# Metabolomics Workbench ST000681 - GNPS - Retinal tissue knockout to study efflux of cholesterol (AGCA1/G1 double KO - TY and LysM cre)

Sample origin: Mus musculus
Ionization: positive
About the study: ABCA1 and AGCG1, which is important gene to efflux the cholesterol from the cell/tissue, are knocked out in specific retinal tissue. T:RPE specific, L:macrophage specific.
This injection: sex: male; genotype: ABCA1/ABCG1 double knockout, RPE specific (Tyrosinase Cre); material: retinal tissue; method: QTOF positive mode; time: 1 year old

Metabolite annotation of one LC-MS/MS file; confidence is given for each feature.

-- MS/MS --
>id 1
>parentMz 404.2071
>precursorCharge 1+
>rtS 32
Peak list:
(105.0706 30)(C8H9+) (121.0652 31)(C8H9O+)
(129.0549 6)(C6H9O3+) (147.0650 8)(C6H11O4+)
(267.1231 19)(C14H19O5+) (387.1809 100)(C22H27O6+ (loss of NH3))
(404.2071 21)(precursor)
Result: Ion C22H30NO6+, likely [M+NH4]+ of C22H26O6; structure open.
Structure candidates for C22H26O6 [M+NH4]+, most likely first: Cc1ccc(C2OC3COC(c4ccc(C)cc4)OC3C(C(O)CO)O2)cc1 (47%) | Cc1cccc(C2OC3COC(c4cccc(C)c4)OC3C(C(O)CO)O2)c1 (6%) | Cc1ccccc1C1OC2COC(c3ccccc3C)OC2C(C(O)CO)O1 (5%) | Cc1ccc(C2OCC(C3OC(c4ccc(C)cc4)OC3C(O)CO)O2)cc1 (4%) | not listed (38%)

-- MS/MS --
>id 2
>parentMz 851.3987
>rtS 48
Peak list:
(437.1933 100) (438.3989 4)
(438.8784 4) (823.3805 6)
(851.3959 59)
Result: No annotation.

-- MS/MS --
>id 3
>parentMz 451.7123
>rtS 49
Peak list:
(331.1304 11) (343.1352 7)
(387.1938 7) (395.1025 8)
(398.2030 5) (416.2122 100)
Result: No annotation.

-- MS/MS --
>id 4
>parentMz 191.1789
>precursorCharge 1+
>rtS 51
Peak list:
(53.0421 12) (55.0571 13)
(69.0713 6)(C5H9+) (79.0566 6)
(91.0548 14)(C7H7+) (93.0704 9)(C7H9+ (loss of C7H14))
(105.0715 5)(C8H9+ (loss of C6H14)) (107.0904 11)
(115.0625 5) (119.0869 71)(C9H11+ (loss of C5H12))
(120.0930 16) (121.1007 39)(C9H13+ (loss of C5H10))
(133.1024 30)(C10H13+ (loss of C4H10)) (135.0933 6)
(135.1174 100)(C10H15+ (loss of C4H8)) (149.0989 6)
(149.1349 23) (175.1243 13)
(191.1803 34)(precursor)
Result: Composition C14H23+; not identified further.

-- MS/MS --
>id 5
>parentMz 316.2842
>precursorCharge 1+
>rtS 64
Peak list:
(57.0734 4) (141.1277 5)(C9H17O+)
(219.1749 6) (245.2276 7)(C18H29+ (loss of H9NO3))
(253.2525 5)(C17H33O+ (loss of CH5NO2)) (263.1305 4)
(263.2381 12)(C18H31O+ (loss of 2 H2O + NH3)) (281.2473 20)(C18H33O2+ (loss of H2O + NH3))
(299.2587 100)(C18H35O3+ (loss of NH3)) (316.2829 6)(precursor)
Result: Composition C18H38NO3+; not identified further.

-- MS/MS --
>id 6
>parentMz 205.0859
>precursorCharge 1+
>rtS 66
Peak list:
(57.0732 8) (73.0304 5)
(91.0554 4)(C7H7+) (115.0563 12)
(116.0611 5) (119.0898 5)
(121.0290 22)(C7H5O2+ (loss of C5H8O)) (129.0701 7)(C10H9+ (loss of C2H4O3))
(131.0852 41)(C10H11+ (loss of C2H2O3)) (149.0228 100)(C8H5O3+ (loss of C4H8))
(159.0793 34) (161.0989 6)
(187.1020 8) (205.0839 6)
Result: Composition C12H13O3+; not identified further.

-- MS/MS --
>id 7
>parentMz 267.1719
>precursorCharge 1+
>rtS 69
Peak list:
(57.0727 4) (98.9852 100)(H4O4P+)
(155.0469 26)(C4H12O4P+) (211.1121 24)
(267.1713 21)(precursor)
Result: Tributyl phosphate, CCCCOP(=O)(OCCCC)OCCCC; C12H27O4P, [M+H]+. No standard was run. Class: Organic phosphoric acids and derivatives.
Structure candidates for C12H27O4P [M+H]+, most likely first: Tributyl phosphate, CCCCOP(=O)(OCCCC)OCCCC (92%) | not listed (8%)

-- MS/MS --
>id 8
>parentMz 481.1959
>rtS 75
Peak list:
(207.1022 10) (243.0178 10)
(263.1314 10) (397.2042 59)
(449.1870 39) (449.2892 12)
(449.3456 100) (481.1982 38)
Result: No annotation.

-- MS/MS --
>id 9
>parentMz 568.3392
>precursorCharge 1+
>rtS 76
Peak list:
(104.1068 2)(C5H14NO+) (184.0736 48)(C5H15NO4P+)
(449.3478 3) (481.1982 2)
(501.2978 3)(C26H46O7P+ (loss of C4H5N)) (513.2968 5)(C27H46O7P+ (loss of C3H5N))
(529.3275 10)(C28H50O7P+ (loss of C2HN)) (544.3357 20)
(550.3296 5)(C30H49NO6P+ (loss of H2O)) (568.3408 100)(precursor)
Result: Fragments are those of a lysophosphatidylcholine. Mass fits LPC 22:6, C30H50NO7P, as [M+H]+.

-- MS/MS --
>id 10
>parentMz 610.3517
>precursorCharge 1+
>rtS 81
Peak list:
(133.0863 3) (177.1115 4)
(184.0732 61)(C5H15NO4P+) (283.1756 4)
(327.2042 10) (371.2321 15)
(415.2080 13) (431.1758 12)
(448.3474 8) (451.1684 5)
(454.1680 8)(C21H29NO8P+) (454.3737 5)
(471.2727 14) (481.3596 5)
(488.2996 6) (498.3157 4)(C30H45NO3P+)
(498.3431 4) (498.4002 24)
(525.3965 8) (542.3486 13)
(542.4282 44) (610.3458 100)(precursor)
Result: PC 24:6, C32H52NO8P, [M+H]+; phosphatidylcholine by its class-specific fragments.

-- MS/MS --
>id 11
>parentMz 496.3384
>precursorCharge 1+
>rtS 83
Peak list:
(184.0733 48)(C5H15NO4P+) (301.1407 14)(C11H26O7P+)
(341.2726 6) (369.2078 5)(C16H34O7P+)
(400.3431 100)(C23H46NO4+ (loss of CH5O3P)) (496.3398 40)(precursor)
Result: Composition C24H51NO7P+; not identified further.

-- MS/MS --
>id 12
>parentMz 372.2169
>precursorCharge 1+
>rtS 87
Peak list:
(131.0863 4)(C10H11+) (144.0926 5)
(159.1168 100)(C12H15+) (205.1218 25)(C13H17O2+)
(221.1133 5) (273.1784 13)
(337.2116 7) (355.1894 13)(C22H27O4+ (loss of NH3))
Result: Ion C22H30NO4+, likely [M+NH4]+ of C22H26O4; structure open.

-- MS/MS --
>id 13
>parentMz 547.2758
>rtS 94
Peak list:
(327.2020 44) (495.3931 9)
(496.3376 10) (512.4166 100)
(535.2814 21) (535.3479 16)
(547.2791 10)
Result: No annotation.

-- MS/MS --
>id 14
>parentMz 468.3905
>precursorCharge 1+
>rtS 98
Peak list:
(89.0608 9) (133.0865 18)
(177.1123 10) (239.1491 4)(C10H23O6+)
(283.1756 75)(C12H27O7+) (424.3658 4)
(445.2940 4) (451.3623 24)(C24H51O7+ (loss of NH3))
(454.2922 3) (468.3899 100)(precursor)
Result: Ion C24H54NO7+, likely [M+NH4]+ of C24H50O7; structure open.
Structure candidates for C24H50O7 [M+NH4]+, most likely first: Hexaethylene glycol monododecyl ether, CCCCCCCCCCCCOCCOCCOCCOCCOCCOCCO (45%) | CCCCCCCCCCC(C)OCCOCCOCCOCCOCCOCCO (in silico) (4%) | CCCCCCCC(CCCC)OCCOCCOCCOCCOCCOCCO (3%) | not listed (48%)

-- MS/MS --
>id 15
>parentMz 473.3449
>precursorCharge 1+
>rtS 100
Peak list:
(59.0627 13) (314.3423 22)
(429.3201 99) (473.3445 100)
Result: Ion C24H50NaO7+, likely [M+Na]+ of C24H50O7; structure open. This ion alone may not settle the call.

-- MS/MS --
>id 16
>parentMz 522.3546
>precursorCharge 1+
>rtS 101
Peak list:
(184.0731 60)(C5H15NO4P+) (473.3453 3)
(489.3200 5) (504.3474 6)(C26H51NO6P+ (loss of H2O))
(510.3564 47) (515.1718 18)
(515.4221 3) (522.3553 100)(precursor)
Result: Lipid: LPC 18:1 (C26H52NO7P, [M+H]+).

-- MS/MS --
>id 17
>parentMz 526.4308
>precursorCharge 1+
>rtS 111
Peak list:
(89.0607 4) (133.0860 15)
(177.1119 7) (184.0729 15)
(221.1388 2) (327.2007 50)(C14H31O8+)
(492.3448 9) (509.4008 9)
(510.3548 27) (523.2667 11)
(523.3513 4) (526.4301 100)(precursor)
Result: Ion C27H60NO8+, likely [M+NH4]+ of C27H56O8; structure open.
Structure candidates for C27H56O8 [M+NH4]+, most likely first: CCCCCCCCCCCC(C)OCCOCCOCCOCCOCCOCCOCCO (in silico) (7%) | CCCCCCCCCCCCCOCCOCCOCCOCCOCCOCCOCCO (4%) | not listed (89%)

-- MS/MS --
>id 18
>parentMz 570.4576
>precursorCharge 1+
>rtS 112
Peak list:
(89.0610 4)(C4H9O2+) (133.0863 10)(C6H13O3+)
(177.1119 6)(C8H17O4+) (184.0730 4)
(221.1375 2)(C10H21O5+) (327.2024 2)(C14H31O8+)
(371.2274 39)(C16H35O9+) (492.3445 3)
(510.3557 33) (512.3608 6)
(549.3019 3) (553.4296 6)(C29H61O9+ (loss of NH3))
(568.4089 3) (570.4559 100)(precursor)
Result: Ion C29H64NO9+, likely [M+NH4]+ of C29H60O9; structure open.
Structure candidates for C29H60O9 [M+NH4]+, most likely first: CCCCCCCCCCCC(C)OCCOCCOCCOCCOCCOCCOCCOCCO (23%) | CCCCCCCCCCCCCOCCOCCOCCOCCOCCOCCOCCOCCO (6%) | CCCCCCC(CCCCCC)OCCOCCOCCOCCOCCOCCOCCOCCO (in silico) (3%) | not listed (68%)
